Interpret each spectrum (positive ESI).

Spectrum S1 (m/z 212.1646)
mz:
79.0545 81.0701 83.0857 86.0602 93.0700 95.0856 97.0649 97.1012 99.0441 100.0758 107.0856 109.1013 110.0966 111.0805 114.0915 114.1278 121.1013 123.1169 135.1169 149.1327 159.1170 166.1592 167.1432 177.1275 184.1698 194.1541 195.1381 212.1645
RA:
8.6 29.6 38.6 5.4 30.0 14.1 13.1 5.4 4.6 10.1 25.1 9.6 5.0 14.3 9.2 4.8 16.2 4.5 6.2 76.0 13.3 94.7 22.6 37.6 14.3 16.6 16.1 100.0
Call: Composition C12H22NO2+; not identified further. (p = 1.00). Eluted at 401 s.
Peaks: 79.0545 C6H7+; 81.0701 C6H9+; 83.0857 C6H11+; 86.0602 C4H8NO+; 93.0700 C7H9+; 95.0856 C7H11+; 97.0649 C6H9O+; 97.1012 C7H13+; 99.0441 C5H7O2+; 100.0758 C5H10NO+; 107.0856 C8H11+; 109.1013 C8H13+; 110.0966 C7H12N+; 111.0805 C7H11O+; 114.0915 C6H12NO+ (C6H10O lost); 114.1278 C7H16N+ (C5H6O2 lost); 123.1169 C9H15+ (C3H7NO2 lost); 135.1169 C10H15+ (C2H7NO2 lost); 149.1327 C11H17+ (CH5NO2 lost); 159.1170 C12H15+ (2 H2O + NH3 lost); 166.1592 C11H20N+ (CH2O2 lost); 167.1432 C11H19O+ (CH3NO lost); 177.1275 C12H17O+ (H2O + NH3 lost); 184.1698 C11H22NO+ (CO lost); 194.1541 C12H20NO+ (H2O lost); 195.1381 C12H19O2+ (NH3 lost); 212.1645 precursor

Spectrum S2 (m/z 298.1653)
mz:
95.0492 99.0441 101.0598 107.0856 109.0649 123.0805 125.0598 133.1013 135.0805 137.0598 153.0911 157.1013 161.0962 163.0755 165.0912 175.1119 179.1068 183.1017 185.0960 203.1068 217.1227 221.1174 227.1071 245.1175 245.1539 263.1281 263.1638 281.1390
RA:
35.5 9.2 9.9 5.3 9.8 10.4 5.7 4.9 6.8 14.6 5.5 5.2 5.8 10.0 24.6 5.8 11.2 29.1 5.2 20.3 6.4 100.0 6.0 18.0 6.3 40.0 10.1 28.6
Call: Likely formula C15H20O5 ([M+NH4]+, ion C15H24NO5+). (p = 0.99). Eluted at 402 s.
Peaks: 95.0492 C6H7O+; 99.0441 C5H7O2+; 101.0598 C5H9O2+; 107.0856 C8H11+; 109.0649 C7H9O+; 125.0598 C7H9O2+; 137.0598 C8H9O2+; 153.0911 C9H13O2+; 157.1013 C12H13+; 161.0962 C11H13O+; 163.0755 C10H11O2+; 165.0912 C10H13O2+; 175.1119 C12H15O+; 179.1068 C11H15O2+; 183.1017 C10H15O3+; 185.0960 C13H13O+; 203.1068 C13H15O2+ (C2H9NO3 lost); 217.1227 C14H17O2+ (CH7NO3 lost); 221.1174 C13H17O3+ (C2H7NO2 lost); 227.1071 C15H15O2+ (H9NO3 lost); 245.1175 C15H17O3+ (2 H2O + NH3 lost); 263.1281 C15H19O4+ (H2O + NH3 lost); 281.1390 C15H21O5+ (NH3 lost)

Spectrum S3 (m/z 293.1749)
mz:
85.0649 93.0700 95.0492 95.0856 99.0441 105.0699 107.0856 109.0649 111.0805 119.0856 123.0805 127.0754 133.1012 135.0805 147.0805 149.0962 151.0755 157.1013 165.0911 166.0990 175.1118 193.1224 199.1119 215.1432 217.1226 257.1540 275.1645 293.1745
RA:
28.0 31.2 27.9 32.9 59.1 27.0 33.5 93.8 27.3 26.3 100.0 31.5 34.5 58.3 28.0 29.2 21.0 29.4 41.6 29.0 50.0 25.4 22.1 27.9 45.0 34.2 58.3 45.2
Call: Composition C17H25O4+; not identified further. (p = 1.00). Eluted at 403 s.
Peaks: 85.0649 C5H9O+; 93.0700 C7H9+; 95.0492 C6H7O+; 95.0856 C7H11+; 99.0441 C5H7O2+; 105.0699 C8H9+; 107.0856 C8H11+; 109.0649 C7H9O+; 111.0805 C7H11O+; 119.0856 C9H11+; 127.0754 C7H11O2+; 147.0805 C10H11O+; 151.0755 C9H11O2+; 157.1013 C12H13+; 165.0911 C10H13O2+; 166.0990 C10H14O2+•; 175.1118 C12H15O+; 193.1224 C12H17O2+; 199.1119 C14H15O+ (C3H10O3 lost); 215.1432 C15H19O+ (C2H6O3 lost); 217.1226 C14H17O2+ (C3H8O2 lost); 257.1540 C17H21O2+ (2 H2O lost); 275.1645 C17H23O3+ (H2O lost); 293.1745 precursor

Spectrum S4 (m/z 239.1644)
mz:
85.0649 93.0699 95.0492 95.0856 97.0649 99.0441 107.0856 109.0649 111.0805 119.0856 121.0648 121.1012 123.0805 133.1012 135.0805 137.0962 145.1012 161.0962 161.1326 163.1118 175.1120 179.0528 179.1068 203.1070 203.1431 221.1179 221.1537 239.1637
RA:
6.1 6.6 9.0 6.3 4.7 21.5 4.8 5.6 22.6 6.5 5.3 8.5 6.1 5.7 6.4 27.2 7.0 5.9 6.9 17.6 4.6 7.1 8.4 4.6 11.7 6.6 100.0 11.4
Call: Likely formula C14H22O3 ([M+H]+, ion C14H23O3+). (p = 0.90). Eluted at 405 s.
Peaks: 85.0649 C5H9O+; 93.0699 C7H9+; 95.0492 C6H7O+; 95.0856 C7H11+; 97.0649 C6H9O+; 99.0441 C5H7O2+; 107.0856 C8H11+; 109.0649 C7H9O+; 111.0805 C7H11O+; 119.0856 C9H11+; 121.0648 C8H9O+; 137.0962 C9H13O+; 161.0962 C11H13O+ (C3H10O2 lost); 161.1326 C12H17+ (C2H6O3 lost); 163.1118 C11H15O+ (C3H8O2 lost); 175.1120 C12H15O+ (C2H8O2 lost); 179.1068 C11H15O2+ (C3H8O lost); 203.1431 C14H19O+ (2 H2O lost); 221.1537 C14H21O2+ (H2O lost); 239.1637 precursor

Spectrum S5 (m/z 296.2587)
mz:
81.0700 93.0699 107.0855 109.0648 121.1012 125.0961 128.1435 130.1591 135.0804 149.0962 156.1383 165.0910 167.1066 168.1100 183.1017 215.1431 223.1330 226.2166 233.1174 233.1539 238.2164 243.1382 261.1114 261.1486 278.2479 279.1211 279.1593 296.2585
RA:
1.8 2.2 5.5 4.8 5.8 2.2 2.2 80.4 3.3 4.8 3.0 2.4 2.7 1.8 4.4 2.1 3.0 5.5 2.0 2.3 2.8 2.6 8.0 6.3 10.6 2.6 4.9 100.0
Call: Composition C18H34NO2+; not identified further. (p = 0.93). Eluted at 406 s.
Peaks: 107.0855 C8H11+; 109.0648 C7H9O+; 130.1591 C8H20N+; 226.2166 C14H28NO+ (C4H6O lost); 278.2479 C18H32NO+ (H2O lost); 296.2585 precursor

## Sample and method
Source given for the study: environmental samples
Instrument: Q Exactive
Study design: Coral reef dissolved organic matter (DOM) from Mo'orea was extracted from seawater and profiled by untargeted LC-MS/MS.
Setting: coral reef, Mo'orea
Method: Q Exactive LC-MS/MS, PPL extract
Material: seawater DOM (PPL extract)
Data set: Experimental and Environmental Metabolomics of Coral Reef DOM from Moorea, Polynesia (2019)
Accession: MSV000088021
